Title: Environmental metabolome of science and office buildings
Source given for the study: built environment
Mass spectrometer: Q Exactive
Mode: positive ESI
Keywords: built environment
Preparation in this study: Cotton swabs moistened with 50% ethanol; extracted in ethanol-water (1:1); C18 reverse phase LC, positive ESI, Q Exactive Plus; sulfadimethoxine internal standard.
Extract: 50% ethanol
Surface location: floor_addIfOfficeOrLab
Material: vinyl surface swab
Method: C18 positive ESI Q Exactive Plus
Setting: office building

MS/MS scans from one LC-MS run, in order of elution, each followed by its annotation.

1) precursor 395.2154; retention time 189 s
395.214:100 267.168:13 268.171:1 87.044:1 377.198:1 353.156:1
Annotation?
Likely formula C18H32N2O6 ([M+Na]+, ion C18H32N2NaO6+). Estimated probability 0.91.
Candidates for C18H32N2O6 [M+Na]+, with the chance of each: O=C(O)CCCCC(=O)NCCCCCCNC(=O)CCCCC(=O)O (0.20); none of these (0.80)
Fragment ions: 87.044 = C4H7O2+; 267.168 = C12H24N2NaO3+; 395.214 = C18H32N2NaO6+ precursor

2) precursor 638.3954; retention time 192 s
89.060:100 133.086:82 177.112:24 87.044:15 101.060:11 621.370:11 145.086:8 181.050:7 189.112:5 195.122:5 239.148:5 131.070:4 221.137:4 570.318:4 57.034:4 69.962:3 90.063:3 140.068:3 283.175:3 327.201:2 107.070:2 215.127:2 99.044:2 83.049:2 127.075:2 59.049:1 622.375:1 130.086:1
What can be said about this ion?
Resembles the [M+NH4]+ spectrum of HO-PEG13-OH (OCCOCCOCCOCCOCCOCCOCCOCCOCCOCCOCCOCCOCCO, m/z 608.3852); the precursor differs by +CH2O. Likely C27H56O15, observed as [M+NH4]+. The formula is firmer than the structure.
Fragment ions: 87.044 = C4H7O2+; 89.060 = C4H9O2+; 133.086 = C6H13O3+; 177.112 = C8H17O4+; 221.137 = C10H21O5+

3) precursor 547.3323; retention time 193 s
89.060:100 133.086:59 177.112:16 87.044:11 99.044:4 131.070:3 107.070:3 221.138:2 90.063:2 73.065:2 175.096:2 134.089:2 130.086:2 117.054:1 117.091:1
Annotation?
Composition C24H51O13+; not identified further. Likely class: Organooxygen compounds. Estimated probability 0.99.
Fragment ions: 87.044 = C4H7O2+; 89.060 = C4H9O2+; 133.086 = C6H13O3+; 177.112 = C8H17O4+

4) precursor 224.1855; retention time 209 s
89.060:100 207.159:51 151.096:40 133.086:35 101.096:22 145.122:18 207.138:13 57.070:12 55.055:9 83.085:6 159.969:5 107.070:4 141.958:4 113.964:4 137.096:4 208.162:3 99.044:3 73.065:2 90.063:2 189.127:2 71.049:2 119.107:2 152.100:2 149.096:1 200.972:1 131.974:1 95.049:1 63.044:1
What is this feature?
[M+NH4]+ of C10H22O4: Triethylene glycol monobutyl ether, CCCCOCCOCCOCCO. Likely class: Organooxygen compounds. Estimated probability 0.97.
Candidates for C10H22O4 [M+NH4]+, with the chance of each: Triethylene glycol monobutyl ether, CCCCOCCOCCOCCO (0.97); none of these (0.03)
Fragment ions: 55.055 = C4H7+; 57.070 = C4H9+ from *CCCC; 83.085 = C6H11+; 89.060 = C4H9O2+ from *CCOCCO; 101.096 = C6H13O+ from *CCOCCCC; 145.122 = C8H17O2+ from *CCOCCOCCCC; 151.096 = C6H15O4+ from *OCCOCCOCCO; 207.159 = C10H23O4+

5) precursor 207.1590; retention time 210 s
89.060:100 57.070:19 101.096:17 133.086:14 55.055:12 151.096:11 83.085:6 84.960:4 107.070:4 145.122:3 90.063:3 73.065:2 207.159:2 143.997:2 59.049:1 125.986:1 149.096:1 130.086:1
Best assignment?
Composition C10H23O4+; not identified further. Likely class: Organooxygen compounds. Estimated probability 1.00.
Fragment ions: 55.055 = C4H7+; 57.070 = C4H9+; 83.085 = C6H11+; 89.060 = C4H9O2+; 101.096 = C6H13O+; 133.086 = C6H13O3+; 151.096 = C6H15O4+; 207.159 = C10H23O4+ precursor

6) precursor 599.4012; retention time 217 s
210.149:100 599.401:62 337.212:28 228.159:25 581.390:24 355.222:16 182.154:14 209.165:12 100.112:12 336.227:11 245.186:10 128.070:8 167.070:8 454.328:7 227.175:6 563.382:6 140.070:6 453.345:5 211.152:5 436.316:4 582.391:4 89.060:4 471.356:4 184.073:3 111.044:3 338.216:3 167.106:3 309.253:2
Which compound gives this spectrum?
Likely formula C30H54N4O8 ([M+H]+, ion C30H55N4O8+). Estimated probability 0.96.
Candidates for C30H54N4O8 [M+H]+, with the chance of each: O=C(O)CCCCC(=O)NCCCCCCNC(=O)CCCCC(=O)NCCCCCCNC(=O)CCCCC(=O)O (in silico) (0.10); none of these (0.90)
Fragment ions: 100.112 = C6H14N+; 128.070 = C6H10NO2+; 140.070 = C7H10NO2+; 167.070 = C9H11O3+; 182.154 = C11H20NO+; 209.165 = C12H21N2O+; 210.149 = C12H20NO2+; 227.175 = C12H23N2O2+; 228.159 = C12H22NO3+; 245.186 = C12H25N2O3+; 336.227 = C18H30N3O3+; 337.212 = C18H29N2O4+; 355.222 = C18H31N2O5+; 436.316 = C24H42N3O4+; 454.328 = C24H44N3O5+; 581.390 = C30H53N4O7+; 599.401 = C30H55N4O8+ precursor

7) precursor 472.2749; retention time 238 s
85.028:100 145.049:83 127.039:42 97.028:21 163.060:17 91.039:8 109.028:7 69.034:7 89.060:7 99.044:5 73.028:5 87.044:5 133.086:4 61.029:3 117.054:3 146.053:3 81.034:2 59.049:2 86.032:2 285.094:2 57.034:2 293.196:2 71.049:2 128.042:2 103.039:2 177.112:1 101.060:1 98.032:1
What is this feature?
Likely formula C20H38O11 ([M+NH4]+, ion C20H42NO11+). Estimated probability 0.99.
Candidates for C20H38O11 [M+NH4]+, with the chance of each: CCCCCCCCOC1OC(CO)C(OC2OC(CO)C(O)C(O)C2O)C(O)C1O (0.18); none of these (0.82)
Fragment ions: 69.034 = C4H5O+; 73.028 = C3H5O2+; 85.028 = C4H5O2+; 87.044 = C4H7O2+; 89.060 = C4H9O2+; 91.039 = C3H7O3+; 97.028 = C5H5O2+; 99.044 = C5H7O2+; 109.028 = C6H5O2+; 127.039 = C6H7O3+; 133.086 = C6H13O3+; 145.049 = C6H9O4+; 163.060 = C6H11O5+

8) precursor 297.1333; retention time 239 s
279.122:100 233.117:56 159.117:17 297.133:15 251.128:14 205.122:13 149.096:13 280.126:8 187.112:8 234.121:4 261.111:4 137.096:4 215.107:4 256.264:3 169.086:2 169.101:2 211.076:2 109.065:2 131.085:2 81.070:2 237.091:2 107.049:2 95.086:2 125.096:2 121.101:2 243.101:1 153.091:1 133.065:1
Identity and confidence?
Likely formula C15H20O6 ([M+H]+, ion C15H21O6+). Estimated probability 0.94.
Fragment ions: 149.096 = C10H13O+; 159.117 = C12H15+; 187.112 = C13H15O+; 205.122 = C13H17O2+; 233.117 = C14H17O3+; 251.128 = C14H19O4+; 279.122 = C15H19O5+; 297.133 = C15H21O6+ precursor

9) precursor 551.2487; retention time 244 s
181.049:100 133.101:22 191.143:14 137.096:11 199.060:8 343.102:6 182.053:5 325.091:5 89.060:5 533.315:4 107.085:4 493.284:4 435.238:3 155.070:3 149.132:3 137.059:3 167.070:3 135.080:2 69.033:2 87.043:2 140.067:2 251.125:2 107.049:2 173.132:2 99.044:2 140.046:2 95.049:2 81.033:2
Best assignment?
Likely formula C28H38O11 ([M+H]+, ion C28H39O11+). Likely class: Tannins. Estimated probability 0.95.
Candidates for C28H38O11 [M+H]+, with the chance of each: COc1cc(C(=O)OCC2OC(OC(C)C=CC3C(C)=CC(=O)CC3(C)C)C(O)C(O)C2O)cc(OC)c1O (in silico) (0.22); none of these (0.78)
Fragment ions: 89.060 = C4H9O2+; 107.085 = C8H11+; 133.101 = C10H13+; 137.096 = C9H13O+; 181.049 = C9H9O4+; 191.143 = C13H19O+; 199.060 = C9H11O5+; 325.091 = C15H17O8+; 343.102 = C15H19O9+

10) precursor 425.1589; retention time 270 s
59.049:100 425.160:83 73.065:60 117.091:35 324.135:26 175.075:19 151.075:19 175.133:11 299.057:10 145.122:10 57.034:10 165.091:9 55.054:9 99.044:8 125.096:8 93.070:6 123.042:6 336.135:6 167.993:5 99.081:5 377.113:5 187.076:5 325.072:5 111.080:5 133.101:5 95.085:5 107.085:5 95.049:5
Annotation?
Ion C24H25O7+; neutral C24H24O7, RDBE 13; structure open.
Fragment ions: 55.054 = C4H7+; 57.034 = C3H5O+; 59.049 = C3H7O+; 73.065 = C4H9O+; 93.070 = C7H9+; 95.049 = C6H7O+; 95.085 = C7H11+; 99.044 = C5H7O2+; 99.081 = C6H11O+; 107.085 = C8H11+; 111.080 = C7H11O+; 117.091 = C6H13O2+; 125.096 = C8H13O+; 133.101 = C10H13+; 145.122 = C8H17O2+; 151.075 = C9H11O2+; 165.091 = C10H13O2+; 175.075 = C11H11O2+; 187.076 = C12H11O2+; 324.135 = C20H20O4+•; 425.160 = C24H25O7+ precursor

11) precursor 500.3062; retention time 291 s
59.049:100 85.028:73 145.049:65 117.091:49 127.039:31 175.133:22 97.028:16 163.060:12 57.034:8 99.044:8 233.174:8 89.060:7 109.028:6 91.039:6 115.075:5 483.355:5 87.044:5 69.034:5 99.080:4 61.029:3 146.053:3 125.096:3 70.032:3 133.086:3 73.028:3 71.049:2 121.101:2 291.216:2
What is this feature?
Likely formula C22H42O11 ([M+NH4]+, ion C22H46NO11+). Estimated probability 0.95.
Fragment ions: 57.034 = C3H5O+; 59.049 = C3H7O+; 69.034 = C4H5O+; 85.028 = C4H5O2+; 87.044 = C4H7O2+; 89.060 = C4H9O2+; 91.039 = C3H7O3+; 97.028 = C5H5O2+; 99.044 = C5H7O2+; 99.080 = C6H11O+; 109.028 = C6H5O2+; 115.075 = C6H11O2+; 117.091 = C6H13O2+; 127.039 = C6H7O3+; 145.049 = C6H9O4+; 163.060 = C6H11O5+; 175.133 = C9H19O3+; 233.174 = C12H25O4+

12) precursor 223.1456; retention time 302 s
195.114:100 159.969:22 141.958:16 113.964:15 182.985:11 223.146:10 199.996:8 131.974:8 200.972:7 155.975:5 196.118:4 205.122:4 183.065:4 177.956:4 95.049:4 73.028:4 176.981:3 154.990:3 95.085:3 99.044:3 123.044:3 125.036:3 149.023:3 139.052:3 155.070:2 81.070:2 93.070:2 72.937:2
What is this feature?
Likely formula C10H23O3P ([M+H]+, ion C10H24O3P+). Likely class: Organic phosphonic acids and derivatives. Estimated probability 0.97.
Fragment ions: 195.114 = C8H20O3P+; 223.146 = C10H24O3P+ precursor
